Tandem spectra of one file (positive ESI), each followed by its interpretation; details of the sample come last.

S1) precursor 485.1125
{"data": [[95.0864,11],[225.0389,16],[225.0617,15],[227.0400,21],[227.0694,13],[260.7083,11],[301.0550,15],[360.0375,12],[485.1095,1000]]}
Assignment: The ion is C23H21F3N2NaO3S+. This ion alone may not settle the call. Retention 7.1 min.
Peaks: m/z 95.0864 C7H11+; m/z 485.1095 C23H21F3N2NaO3S+ (precursor)

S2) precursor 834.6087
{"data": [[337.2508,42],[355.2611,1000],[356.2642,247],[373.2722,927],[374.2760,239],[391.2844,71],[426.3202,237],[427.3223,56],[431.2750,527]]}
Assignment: The ion is C48H84NO10+. Likely class: Steroids and steroid derivatives. Retention 5.0 min.
Peaks: m/z 337.2508 C24H33O+; m/z 355.2611 C24H35O2+; m/z 373.2722 C24H37O3+; m/z 391.2844 C24H39O4+; m/z 426.3202 C24H44NO5+

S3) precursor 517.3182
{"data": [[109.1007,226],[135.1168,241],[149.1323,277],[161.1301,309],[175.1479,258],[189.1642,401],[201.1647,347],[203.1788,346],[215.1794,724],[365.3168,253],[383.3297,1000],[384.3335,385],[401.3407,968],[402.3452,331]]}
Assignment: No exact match. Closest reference: a known compound, CC(CCCC(C)(O)COS(=O)(=O)O)C1CCC2C3C(O)CC4CC(O)CCC4(C)C3CC(O)C12C ([M+H-H2O]+ 515.3037), shifted by +2.0157 (+H2). Ion formula C27H49O7S+. Reads as two more hydrogens (a reduced form). The scaffold is a hypothesis. Retention 5.3 min.
Peaks: m/z 109.1007 C8H13+; m/z 135.1168 C10H15+; m/z 149.1323 C11H17+; m/z 175.1479 C13H19+; m/z 189.1642 C14H21+; m/z 201.1647 C15H21+; m/z 203.1788 C15H23+; m/z 215.1794 C16H23+; m/z 401.3407 C24H49O2S+

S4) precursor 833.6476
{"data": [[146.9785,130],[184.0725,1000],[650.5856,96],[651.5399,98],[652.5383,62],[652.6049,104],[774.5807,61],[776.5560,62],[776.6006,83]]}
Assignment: The ion is C47H91N2NaO6P+. Retention 7.7 min.
Peaks: m/z 774.5807 C44H82NNaO6P+ (C3H9N lost)

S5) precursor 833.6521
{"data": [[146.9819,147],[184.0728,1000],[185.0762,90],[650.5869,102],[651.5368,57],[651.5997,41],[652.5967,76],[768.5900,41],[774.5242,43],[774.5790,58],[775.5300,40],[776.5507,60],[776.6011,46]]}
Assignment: The ion is C47H91N2NaO6P+. Retention 8.5 min.
Peaks: m/z 146.9819 C2H5NaO4P+; m/z 774.5790 C44H82NNaO6P+ (C3H9N lost)

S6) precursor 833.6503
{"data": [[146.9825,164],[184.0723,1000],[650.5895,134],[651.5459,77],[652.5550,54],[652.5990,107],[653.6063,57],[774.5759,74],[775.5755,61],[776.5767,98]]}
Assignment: The ion is C47H91N2NaO6P+. Retention 7.6 min.
Peaks: m/z 774.5759 C44H82NNaO6P+ (C3H9N lost); m/z 775.5755 C43H81N2NaO6P+ (C4H10 lost)

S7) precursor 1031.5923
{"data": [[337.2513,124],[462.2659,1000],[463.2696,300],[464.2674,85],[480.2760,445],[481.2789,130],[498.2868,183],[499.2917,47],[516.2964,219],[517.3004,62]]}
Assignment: The ion is C52H91N2O14S2+. Likely class: Steroids and steroid derivatives. Retention 3.8 min.
Ranked candidates for C26H45NO7S [2M+H]+: Taurocholic acid, CC(CCC(=O)NCCS(=O)(=O)O)C1CCC2C3C(O)CC4CC(O)CCC4(C)C3CC(O)C12C 0.30; CC1CC(O)CC2CC(O)C3C(CC(O)C4(C)C(C(C)CCC(=O)NCCS(=O)(=O)O)CCC34)C12 0.03; none of these 0.67

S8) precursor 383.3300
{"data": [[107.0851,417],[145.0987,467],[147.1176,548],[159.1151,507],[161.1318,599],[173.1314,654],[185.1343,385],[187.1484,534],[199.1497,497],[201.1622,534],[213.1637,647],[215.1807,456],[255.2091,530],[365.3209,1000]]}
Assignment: The ion is C27H43O+. Likely class: Steroids and steroid derivatives. Retention 5.4 min.
Peaks: m/z 107.0851 C8H11+; m/z 147.1176 C11H15+; m/z 161.1318 C12H17+; m/z 173.1314 C13H17+; m/z 187.1484 C14H19+; m/z 201.1622 C15H21+; m/z 213.1637 C16H21+; m/z 215.1807 C16H23+; m/z 255.2091 C19H27+; m/z 365.3209 C27H41+ (H2O lost)

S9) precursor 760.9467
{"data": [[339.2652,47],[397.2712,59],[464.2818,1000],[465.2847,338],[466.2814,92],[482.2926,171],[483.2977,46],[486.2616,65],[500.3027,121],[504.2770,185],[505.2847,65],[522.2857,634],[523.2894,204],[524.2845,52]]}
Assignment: No confident match or formula. Retention 4.6 min.

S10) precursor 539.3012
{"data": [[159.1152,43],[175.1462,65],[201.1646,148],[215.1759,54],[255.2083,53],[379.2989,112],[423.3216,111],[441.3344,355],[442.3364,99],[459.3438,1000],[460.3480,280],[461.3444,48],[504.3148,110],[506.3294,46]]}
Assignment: Ion C27H48NaO7S+, likely [M+Na]+ of C27H48O7S; structure open. Likely class: Steroids and steroid derivatives. Retention 5.4 min.
Peaks: m/z 201.1646 C15H21+; m/z 441.3344 C27H46NaO3+ (H2O4S lost); m/z 459.3438 C27H48NaO4+ (SO3 lost)

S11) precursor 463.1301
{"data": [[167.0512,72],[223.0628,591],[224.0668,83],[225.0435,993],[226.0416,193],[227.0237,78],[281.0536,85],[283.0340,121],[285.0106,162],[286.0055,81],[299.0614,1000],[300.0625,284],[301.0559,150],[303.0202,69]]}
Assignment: The ion is C23H22F3N2O3S+. Retention 7.1 min.

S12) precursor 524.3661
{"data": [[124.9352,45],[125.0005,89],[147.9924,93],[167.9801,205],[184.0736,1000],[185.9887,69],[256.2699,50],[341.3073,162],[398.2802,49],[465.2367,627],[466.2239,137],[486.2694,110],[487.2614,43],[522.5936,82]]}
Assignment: The ion is C26H55NO7P+. Likely class: Glycerophospholipids. Retention 6.3 min.
Peaks: m/z 125.0005 C2H6O4P+; m/z 184.0736 C5H15NO4P+

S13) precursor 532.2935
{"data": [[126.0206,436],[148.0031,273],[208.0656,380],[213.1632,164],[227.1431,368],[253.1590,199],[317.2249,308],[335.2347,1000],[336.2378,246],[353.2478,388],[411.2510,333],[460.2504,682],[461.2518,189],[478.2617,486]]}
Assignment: Ion C26H46NO8S+, likely [M+H]+ of C26H45NO8S; structure open. Likely class: Steroids and steroid derivatives. Retention 3.9 min.
Ranked candidates for C26H45NO8S [M+H]+: CC(CCC(=O)NCCS(=O)(=O)O)C1CCC2(O)C3C(O)CC4CC(O)CC(O)C4(C)C3CCC12C 0.04; CC(CCC(=O)NCCS(=O)(=O)O)C1CCC2C3C(O)C(O)C4CC(O)CCC4(C)C3CC(O)C12C (in silico) 0.03; CC(CCC(=O)NCCS(=O)(=O)O)C1CCC2C3C(O)CC4CC(O)CC(O)C4(C)C3CC(O)C12C (in silico) 0.03; none of these 0.90
Peaks: m/z 126.0206 C2H8NO3S+; m/z 213.1632 C16H21+; m/z 227.1431 C16H19O+; m/z 253.1590 C18H21O+; m/z 317.2249 C24H29+; m/z 335.2347 C24H31O+; m/z 460.2504 C26H38NO4S+ (H8O4 lost); m/z 478.2617 C26H40NO5S+ (3 H2O lost)

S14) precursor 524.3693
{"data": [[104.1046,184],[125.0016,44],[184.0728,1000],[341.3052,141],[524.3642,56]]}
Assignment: The ion is C26H55NO7P+. Likely class: Glycerophospholipids. Retention 6.4 min.
Peaks: m/z 184.0728 C5H15NO4P+; m/z 341.3052 C21H41O3+; m/z 524.3642 C26H55NO7P+ (precursor)

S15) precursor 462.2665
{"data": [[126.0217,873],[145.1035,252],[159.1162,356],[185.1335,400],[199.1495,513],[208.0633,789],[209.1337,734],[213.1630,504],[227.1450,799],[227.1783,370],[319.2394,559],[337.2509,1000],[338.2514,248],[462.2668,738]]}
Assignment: Level 3: related to the [M+H-2H2O]+ ion of Taurocholic acid, CC(CCC(O)=NCCS(=O)(=O)O)C1CCC2C3C(O)CC4CC(O)CCC4(C)C3CC(O)C12C, with -H2O (-18.0106 Da). That gives C26H40NO4S+. The scaffold is a hypothesis. Retention 4.0 min.
Peaks: m/z 126.0217 C2H8NO3S+; m/z 145.1035 C8H17S+; m/z 159.1162 C12H15+; m/z 185.1335 C14H17+; m/z 208.0633 C7H14NO4S+; m/z 213.1630 C16H21+; m/z 227.1450 C13H23OS+; m/z 227.1783 C17H23+; m/z 319.2394 C24H31+; m/z 337.2509 C24H33O+; m/z 462.2668 C26H40NO4S+ (precursor)

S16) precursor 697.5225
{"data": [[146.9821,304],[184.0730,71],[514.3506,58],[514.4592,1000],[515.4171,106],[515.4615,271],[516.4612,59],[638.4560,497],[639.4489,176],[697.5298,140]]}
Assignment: Ion C37H75N2NaO6P+, likely [M+Na]+ of C37H75N2O6P; structure open. Retention 7.9 min.
Peaks: m/z 146.9821 C2H5NaO4P+; m/z 638.4560 C34H66NNaO6P+ (C3H9N lost); m/z 639.4489 C33H65N2NaO6P+ (C4H10 lost); m/z 697.5298 C37H75N2NaO6P+ (precursor)

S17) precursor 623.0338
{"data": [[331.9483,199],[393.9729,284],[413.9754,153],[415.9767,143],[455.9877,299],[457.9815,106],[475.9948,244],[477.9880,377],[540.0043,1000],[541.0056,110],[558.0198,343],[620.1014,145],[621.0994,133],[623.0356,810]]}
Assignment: Unassigned. Retention 8.0 min.

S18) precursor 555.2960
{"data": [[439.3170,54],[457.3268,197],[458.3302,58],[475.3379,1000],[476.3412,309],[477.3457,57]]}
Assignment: The ion is C27H48NaO8S+. Likely class: Steroids and steroid derivatives. Retention 4.7 min.
Peaks: m/z 439.3170 C24H48NaO3S+; m/z 457.3268 C27H46NaO4+ (H2O4S lost); m/z 475.3379 C27H48NaO5+ (SO3 lost)

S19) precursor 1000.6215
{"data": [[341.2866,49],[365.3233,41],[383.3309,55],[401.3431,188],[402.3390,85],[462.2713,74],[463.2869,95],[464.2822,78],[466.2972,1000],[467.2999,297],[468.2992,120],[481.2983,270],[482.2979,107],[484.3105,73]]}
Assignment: No annotation. Retention 5.4 min.

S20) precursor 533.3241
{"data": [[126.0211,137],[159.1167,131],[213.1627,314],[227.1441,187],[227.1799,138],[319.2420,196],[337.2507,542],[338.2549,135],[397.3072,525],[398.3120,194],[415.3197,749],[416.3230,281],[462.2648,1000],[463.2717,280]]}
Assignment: [M+NH4]+ of C26H45NO7S: Taurocholic acid, CC(CCC(=O)NCCS(=O)(=O)O)C1CCC2C3C(O)CC4CC(O)CCC4(C)C3CC(O)C12C, or an isomer much like it. Likely class: Steroids and steroid derivatives. Retention 4.3 min.
Ranked candidates for C26H45NO7S [M+NH4]+: Taurocholic acid, CC(CCC(=O)NCCS(=O)(=O)O)C1CCC2C3C(O)CC4CC(O)CCC4(C)C3CC(O)C12C 0.48; CC(CCC(=O)NCCS(=O)(=O)O)C1CCC2C3(O)CCC4CC(O)CCC4(C)C3CC(O)C12C 0.13; CC(CCC(=O)NCCS(=O)(=O)O)C1CCC2(O)C3C(O)CC4CC(O)CCC4(C)C3CCC12C 0.10; CC1CC(O)CC2CC(O)C3C(CC(O)C4(C)C(C(C)CCC(=O)NCCS(=O)(=O)O)CCC34)C12 0.07; CC(CCC(=O)NCCS(=O)(=O)O)C1C(O)CC2C3C(O)CC4CC(O)CCC4(C)C3CCC21C 0.03; none of these 0.19
Peaks: m/z 126.0211 C2H8NO3S+; m/z 159.1167 C12H15+; m/z 213.1627 C16H21+; m/z 227.1799 C17H23+; m/z 397.3072 C22H41N2O4+; m/z 462.2648 C26H40NO4S+ (H9NO3 lost); m/z 463.2717 C23H43O7S+ (C3H6N2 lost)

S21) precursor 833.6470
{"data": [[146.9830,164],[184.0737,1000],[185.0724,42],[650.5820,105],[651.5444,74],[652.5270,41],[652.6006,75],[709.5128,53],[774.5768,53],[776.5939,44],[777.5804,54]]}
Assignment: The ion is C47H91N2NaO6P+. Retention 8.6 min.
Peaks: m/z 774.5768 C44H82NNaO6P+ (C3H9N lost); m/z 776.5939 C44H84NNaO6P+ (C3H7N lost); m/z 777.5804 C43H83N2NaO6P+ (C4H8 lost)

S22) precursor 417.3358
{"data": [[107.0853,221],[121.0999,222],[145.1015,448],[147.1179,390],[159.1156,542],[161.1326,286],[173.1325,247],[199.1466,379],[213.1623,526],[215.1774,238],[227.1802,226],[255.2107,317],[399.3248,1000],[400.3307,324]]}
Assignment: The ion is C27H45O3+. Retention 4.7 min.
Peaks: m/z 107.0853 C8H11+; m/z 121.0999 C9H13+; m/z 145.1015 C11H13+; m/z 147.1179 C11H15+; m/z 159.1156 C12H15+; m/z 161.1326 C12H17+; m/z 173.1325 C13H17+; m/z 199.1466 C15H19+; m/z 213.1623 C16H21+; m/z 215.1774 C16H23+; m/z 227.1802 C17H23+; m/z 255.2107 C19H27+; m/z 399.3248 C27H43O2+ (H2O lost)

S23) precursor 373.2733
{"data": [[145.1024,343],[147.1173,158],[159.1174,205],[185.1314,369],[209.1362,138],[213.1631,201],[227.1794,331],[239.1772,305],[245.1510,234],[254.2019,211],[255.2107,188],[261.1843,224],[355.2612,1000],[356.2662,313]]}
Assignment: The ion is C24H37O3+. Likely class: Steroids and steroid derivatives. Retention 5.5 min.
Peaks: m/z 145.1024 C11H13+; m/z 147.1173 C11H15+; m/z 159.1174 C12H15+; m/z 185.1314 C14H17+; m/z 213.1631 C16H21+; m/z 227.1794 C17H23+; m/z 239.1772 C18H23+; m/z 245.1510 C16H21O2+; m/z 255.2107 C19H27+; m/z 261.1843 C17H25O2+; m/z 355.2612 C24H35O2+ (H2O lost)

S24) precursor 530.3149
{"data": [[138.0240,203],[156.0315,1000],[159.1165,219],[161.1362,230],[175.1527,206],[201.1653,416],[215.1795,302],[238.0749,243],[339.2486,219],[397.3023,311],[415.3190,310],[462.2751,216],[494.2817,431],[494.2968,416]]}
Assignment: Ion C27H48NO7S+, likely [M+H]+ of C27H47NO7S; structure open. Retention 4.5 min.
Ranked candidates for C27H47NO7S [M+H]+: CC(CCC(=O)NC(CO)CS(=O)(=O)O)C1CCC2C3C(O)CC4CC(O)CCC4(C)C3CCC12C (in silico) 0.14; CC(CCC(=O)NC(CO)CS(=O)(=O)O)C1CCC2C3CCC4CC(O)CCC4(C)C3CC(O)C12C 0.11; CC(CCC(=O)NCC(O)CS(=O)(=O)O)C1CCC2C3C(O)CC4CC(O)CCC4(C)C3CCC12C (in silico) 0.03; none of these 0.72
Peaks: m/z 156.0315 C3H10NO4S+; m/z 159.1165 C12H15+; m/z 161.1362 C9H21S+; m/z 175.1527 C10H23S+; m/z 201.1653 C12H25S+; m/z 215.1795 C16H23+; m/z 238.0749 C8H16NO5S+; m/z 494.2968 C27H44NO5S+ (2 H2O lost)

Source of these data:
Source given for the study: animalia
MS platform: maXis
Preparation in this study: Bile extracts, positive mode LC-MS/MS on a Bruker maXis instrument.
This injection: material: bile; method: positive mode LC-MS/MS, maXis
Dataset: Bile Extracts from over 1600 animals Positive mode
Keywords: Bile Acids, Animals, Bile Salts
